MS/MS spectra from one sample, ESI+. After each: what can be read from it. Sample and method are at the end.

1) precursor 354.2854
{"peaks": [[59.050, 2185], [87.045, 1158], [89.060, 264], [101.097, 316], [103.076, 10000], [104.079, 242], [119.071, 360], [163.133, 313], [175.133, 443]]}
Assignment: Likely formula C17H36O6 ([M+NH4]+, ion C17H40NO6+). Confidence 0.95. Observed at 9.2 min.
Peaks: 175.133: C9H19O3+ (C8H21NO3 lost) | 103.076: C5H11O2+ | 87.045: C4H7O2+ | 59.050: C3H7O+
Possible structures for C17H36O6 [M+NH4]+ (probability): CCCCOCCOCCOCOCCOCCOCCCC, p=42% | not listed, p=58%

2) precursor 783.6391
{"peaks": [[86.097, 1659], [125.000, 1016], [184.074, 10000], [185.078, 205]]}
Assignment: [M+H]+ of SM 40:3;O2, C45H87N2O6P (rule-based lipid annotation). Observed at 9.5 min.
Peaks: 184.074: C5H15NO4P+ | 125.000: C2H6O4P+ | 86.097: C5H12N+

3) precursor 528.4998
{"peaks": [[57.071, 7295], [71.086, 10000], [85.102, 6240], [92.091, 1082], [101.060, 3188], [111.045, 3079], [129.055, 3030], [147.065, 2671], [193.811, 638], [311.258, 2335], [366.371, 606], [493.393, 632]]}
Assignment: Likely formula C32H62O4 ([M+NH4]+, ion C32H66NO4+). Confidence 0.97. Observed at 9.7 min.
Peaks: 147.065: C6H11O4+ | 129.055: C6H9O3+ | 111.045: C6H7O2+ | 101.060: C5H9O2+ | 85.102: C6H13+ | 71.086: C5H11+ | 57.071: C4H9+
Possible structures for C32H62O4 [M+NH4]+ (probability): bis(11-methyldodecyl) hexanedioate, CC(C)CCCCCCCCCCOC(=O)CCCCC(=O)OCCCCCCCCCCC(C)C, p=23% | ditridecyl hexanedioate, CCCCCCCCCCCCCOC(=O)CCCCC(=O)OCCCCCCCCCCCCC, p=6% | bis(3-butylnonyl) hexanedioate, CCCCCCC(CCCC)CCOC(=O)CCCCC(=O)OCCC(CCCC)CCCCCC, p=5% | not listed, p=66%

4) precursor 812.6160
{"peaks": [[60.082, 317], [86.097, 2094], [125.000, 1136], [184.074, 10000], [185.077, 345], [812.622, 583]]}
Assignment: Lipid: PC 38:3 (C46H86NO8P, [M+H]+). Sum composition; the individual chains are not resolved. Observed at 9.7 min.
Peaks: 812.622: C46H87NO8P+ (precursor) | 184.074: C5H15NO4P+ | 125.000: C2H6O4P+ | 86.097: C5H12N+

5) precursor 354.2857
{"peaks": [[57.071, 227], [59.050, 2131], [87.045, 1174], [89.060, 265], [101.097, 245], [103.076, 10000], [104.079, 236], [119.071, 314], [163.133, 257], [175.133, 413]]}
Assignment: Likely formula C17H36O6 ([M+NH4]+, ion C17H40NO6+). Confidence 0.95. Observed at 9.1 min.
Peaks: 175.133: C9H19O3+ (C8H21NO3 lost) | 103.076: C5H11O2+ | 87.045: C4H7O2+ | 59.050: C3H7O+
Possible structures for C17H36O6 [M+NH4]+ (probability): CCCCOCCOCCOCOCCOCCOCCCC, p=42% | not listed, p=58%

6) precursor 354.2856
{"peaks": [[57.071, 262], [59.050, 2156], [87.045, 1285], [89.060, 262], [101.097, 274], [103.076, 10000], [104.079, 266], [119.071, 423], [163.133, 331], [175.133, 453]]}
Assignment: Likely formula C17H36O6 ([M+NH4]+, ion C17H40NO6+). Confidence 0.95. Observed at 8.8 min.
Peaks: 175.133: C9H19O3+ (C8H21NO3 lost) | 119.071: C5H11O3+ | 103.076: C5H11O2+ | 87.045: C4H7O2+ | 59.050: C3H7O+
Possible structures for C17H36O6 [M+NH4]+ (probability): CCCCOCCOCCOCOCCOCCOCCCC, p=42% | not listed, p=58%

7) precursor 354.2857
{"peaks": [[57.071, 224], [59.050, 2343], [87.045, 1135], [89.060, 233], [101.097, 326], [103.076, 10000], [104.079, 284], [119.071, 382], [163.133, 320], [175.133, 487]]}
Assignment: Likely formula C17H36O6 ([M+NH4]+, ion C17H40NO6+). Confidence 0.95. Observed at 8.9 min.
Peaks: 175.133: C9H19O3+ (C8H21NO3 lost) | 103.076: C5H11O2+ | 87.045: C4H7O2+ | 59.050: C3H7O+
Possible structures for C17H36O6 [M+NH4]+ (probability): CCCCOCCOCCOCOCCOCCOCCCC, p=42% | not listed, p=58%

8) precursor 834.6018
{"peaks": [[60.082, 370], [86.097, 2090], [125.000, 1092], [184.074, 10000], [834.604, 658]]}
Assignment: Level 3: PC 40:6 | C48H84NO8P | [M+H]+. Observed at 8.9 min.
Peaks: 834.604: C48H85NO8P+ (precursor) | 184.074: C5H15NO4P+ | 125.000: C2H6O4P+ | 86.097: C5H12N+

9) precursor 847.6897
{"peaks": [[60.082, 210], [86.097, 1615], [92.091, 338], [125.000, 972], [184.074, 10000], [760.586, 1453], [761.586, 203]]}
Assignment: No confident match or formula. Observed at 9.2 min.

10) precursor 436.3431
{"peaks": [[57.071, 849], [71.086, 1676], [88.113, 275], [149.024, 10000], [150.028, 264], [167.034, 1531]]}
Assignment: Likely formula C26H42O4 ([M+NH4]+, ion C26H46NO4+). Class: Benzene and substituted derivatives. Confidence 0.95. Observed at 10.1 min.
Peaks: 167.034: C8H7O4+ | 149.024: C8H5O3+ | 71.086: C5H11+ | 57.071: C4H9+

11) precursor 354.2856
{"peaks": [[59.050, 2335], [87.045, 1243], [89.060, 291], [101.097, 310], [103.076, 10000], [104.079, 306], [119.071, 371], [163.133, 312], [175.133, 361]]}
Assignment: Likely formula C17H36O6 ([M+NH4]+, ion C17H40NO6+). Confidence 0.95. Observed at 9.8 min.
Peaks: 103.076: C5H11O2+ | 87.045: C4H7O2+ | 59.050: C3H7O+
Possible structures for C17H36O6 [M+NH4]+ (probability): CCCCOCCOCCOCOCCOCCOCCCC, p=42% | not listed, p=58%

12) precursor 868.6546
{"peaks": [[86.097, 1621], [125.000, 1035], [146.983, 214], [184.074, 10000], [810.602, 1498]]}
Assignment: Not annotated. Observed at 9.5 min.

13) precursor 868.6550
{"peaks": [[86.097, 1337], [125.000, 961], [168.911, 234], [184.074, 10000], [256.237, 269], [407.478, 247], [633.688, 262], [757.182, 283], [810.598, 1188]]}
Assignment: Unknown. Observed at 8.9 min.

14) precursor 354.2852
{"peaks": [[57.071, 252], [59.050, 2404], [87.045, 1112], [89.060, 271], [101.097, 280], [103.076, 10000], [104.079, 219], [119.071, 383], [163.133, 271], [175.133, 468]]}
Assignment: Likely formula C17H36O6 ([M+NH4]+, ion C17H40NO6+). Confidence 0.95. Observed at 9.7 min.
Peaks: 175.133: C9H19O3+ (C8H21NO3 lost) | 103.076: C5H11O2+ | 87.045: C4H7O2+ | 59.050: C3H7O+
Possible structures for C17H36O6 [M+NH4]+ (probability): CCCCOCCOCCOCOCCOCCOCCCC, p=42% | not listed, p=58%

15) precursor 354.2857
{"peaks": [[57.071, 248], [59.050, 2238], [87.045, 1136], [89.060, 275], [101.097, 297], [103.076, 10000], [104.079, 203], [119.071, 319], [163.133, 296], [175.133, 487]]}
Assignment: Likely formula C17H36O6 ([M+NH4]+, ion C17H40NO6+). Confidence 0.95. Observed at 10.0 min.
Peaks: 175.133: C9H19O3+ (C8H21NO3 lost) | 103.076: C5H11O2+ | 87.045: C4H7O2+ | 59.050: C3H7O+
Possible structures for C17H36O6 [M+NH4]+ (probability): CCCCOCCOCCOCOCCOCCOCCCC, p=42% | not listed, p=58%

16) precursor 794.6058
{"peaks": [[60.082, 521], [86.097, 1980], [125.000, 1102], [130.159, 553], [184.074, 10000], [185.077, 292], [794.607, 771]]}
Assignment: Lipid: PC O-38:5 (C46H84NO7P, [M+H]+). Observed at 9.6 min.
Peaks: 794.607: C46H85NO7P+ (precursor) | 184.074: C5H15NO4P+ | 130.159: C8H20N+ | 125.000: C2H6O4P+ | 86.097: C5H12N+ | 60.082: C3H10N+

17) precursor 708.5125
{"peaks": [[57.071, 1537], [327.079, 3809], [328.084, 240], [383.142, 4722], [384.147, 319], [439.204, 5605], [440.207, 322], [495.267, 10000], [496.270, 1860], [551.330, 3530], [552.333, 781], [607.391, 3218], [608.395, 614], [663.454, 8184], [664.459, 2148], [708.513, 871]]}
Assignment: Unassigned. Observed at 9.6 min.

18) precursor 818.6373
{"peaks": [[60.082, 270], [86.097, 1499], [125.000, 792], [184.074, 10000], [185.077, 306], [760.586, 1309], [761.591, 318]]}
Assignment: No annotation. Observed at 9.3 min.

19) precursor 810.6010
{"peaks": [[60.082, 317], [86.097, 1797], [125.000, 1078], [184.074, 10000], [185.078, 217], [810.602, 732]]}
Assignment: [M+H]+ of PC 38:4, C46H84NO8P (rule-based lipid annotation). Observed at 9.3 min.
Peaks: 810.602: C46H85NO8P+ (precursor) | 184.074: C5H15NO4P+ | 125.000: C2H6O4P+ | 86.097: C5H12N+

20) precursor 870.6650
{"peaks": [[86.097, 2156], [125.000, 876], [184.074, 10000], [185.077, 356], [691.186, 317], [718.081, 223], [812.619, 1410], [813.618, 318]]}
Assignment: No confident match or formula. Observed at 9.7 min.

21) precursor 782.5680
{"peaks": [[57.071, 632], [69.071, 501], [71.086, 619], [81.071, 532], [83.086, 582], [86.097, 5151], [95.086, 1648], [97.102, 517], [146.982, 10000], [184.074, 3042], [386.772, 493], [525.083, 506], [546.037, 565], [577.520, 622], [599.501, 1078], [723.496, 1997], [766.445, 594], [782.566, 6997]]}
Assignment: Level 3: C42H82NO8P | [M+Na]+ | PC 34:1 or isomer. Sum composition; the individual chains are not resolved. Observed at 9.1 min.
Peaks: 782.566: C42H82NNaO8P+ (precursor) | 723.496: C39H73NaO8P+ (C3H9N lost) | 577.520: C35H70NaO4+ | 146.982: C2H5NaO4P+ | 97.102: C7H13+ | 95.086: C7H11+ | 86.097: C5H12N+ | 83.086: C6H11+ | 81.071: C6H9+ | 71.086: C5H11+

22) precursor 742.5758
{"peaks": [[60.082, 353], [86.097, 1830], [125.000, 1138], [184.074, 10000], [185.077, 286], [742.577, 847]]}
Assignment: [M+H]+ of PC O-34:3, C42H80NO7P (rule-based lipid annotation). Observed at 8.7 min.
Peaks: 742.577: C42H81NO7P+ (precursor) | 184.074: C5H15NO4P+ | 125.000: C2H6O4P+ | 86.097: C5H12N+

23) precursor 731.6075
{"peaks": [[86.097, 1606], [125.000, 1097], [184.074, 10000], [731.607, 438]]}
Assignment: Fragments are those of a sphingomyelin. Mass fits SM 36:1;O2, C41H83N2O6P, as [M+H]+. Observed at 9.3 min.
Peaks: 731.607: C41H84N2O6P+ (precursor) | 184.074: C5H15NO4P+ | 125.000: C2H6O4P+ | 86.097: C5H12N+

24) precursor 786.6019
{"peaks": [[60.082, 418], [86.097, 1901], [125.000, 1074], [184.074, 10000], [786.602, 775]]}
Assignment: Lipid: PC 36:2 (C44H84NO8P, [M+H]+). Observed at 9.5 min.
Peaks: 786.602: C44H85NO8P+ (precursor) | 184.074: C5H15NO4P+ | 125.000: C2H6O4P+ | 86.097: C5H12N+ | 60.082: C3H10N+

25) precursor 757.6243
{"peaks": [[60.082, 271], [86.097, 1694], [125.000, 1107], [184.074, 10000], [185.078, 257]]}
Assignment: SM 38:2;O2, C43H85N2O6P, [M+H]+; sphingomyelin by its class-specific fragments. Observed at 9.2 min.
Peaks: 184.074: C5H15NO4P+ | 125.000: C2H6O4P+ | 86.097: C5H12N+

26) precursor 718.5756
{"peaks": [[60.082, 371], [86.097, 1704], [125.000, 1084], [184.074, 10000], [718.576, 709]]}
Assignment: ether phosphatidylcholine; PC O-32:1; C40H80NO7P; [M+H]+. Observed at 10.0 min.
Peaks: 718.576: C40H81NO7P+ (precursor) | 184.074: C5H15NO4P+ | 125.000: C2H6O4P+ | 86.097: C5H12N+

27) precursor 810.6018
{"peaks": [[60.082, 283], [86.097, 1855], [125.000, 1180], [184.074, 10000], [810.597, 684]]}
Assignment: Lipid: PC 38:4 (C46H84NO8P, [M+H]+). Observed at 9.2 min.
Peaks: 810.597: C46H85NO8P+ (precursor) | 184.074: C5H15NO4P+ | 125.000: C2H6O4P+ | 86.097: C5H12N+

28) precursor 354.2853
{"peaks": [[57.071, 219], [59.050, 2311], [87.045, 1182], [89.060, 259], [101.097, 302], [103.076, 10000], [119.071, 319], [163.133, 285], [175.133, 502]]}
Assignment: Likely formula C17H36O6 ([M+NH4]+, ion C17H40NO6+). Confidence 0.95. Observed at 9.4 min.
Peaks: 175.133: C9H19O3+ (C8H21NO3 lost) | 103.076: C5H11O2+ | 87.045: C4H7O2+ | 59.050: C3H7O+
Possible structures for C17H36O6 [M+NH4]+ (probability): CCCCOCCOCCOCOCCOCCOCCCC, p=42% | not listed, p=58%

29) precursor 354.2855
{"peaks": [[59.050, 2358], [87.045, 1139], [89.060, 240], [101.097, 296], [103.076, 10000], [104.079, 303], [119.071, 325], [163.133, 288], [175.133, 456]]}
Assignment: Likely formula C17H36O6 ([M+NH4]+, ion C17H40NO6+). Confidence 0.95. Observed at 9.5 min.
Peaks: 175.133: C9H19O3+ (C8H21NO3 lost) | 103.076: C5H11O2+ | 87.045: C4H7O2+ | 59.050: C3H7O+
Possible structures for C17H36O6 [M+NH4]+ (probability): CCCCOCCOCCOCOCCOCCOCCCC, p=42% | not listed, p=58%

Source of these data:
Organism: Homo sapiens
Study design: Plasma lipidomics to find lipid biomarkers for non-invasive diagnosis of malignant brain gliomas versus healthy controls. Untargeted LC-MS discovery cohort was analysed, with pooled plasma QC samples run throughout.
Method: positive mode (ESI+)
Material: plasma
Extract: chloroform/methanol (2:1)
Dataset: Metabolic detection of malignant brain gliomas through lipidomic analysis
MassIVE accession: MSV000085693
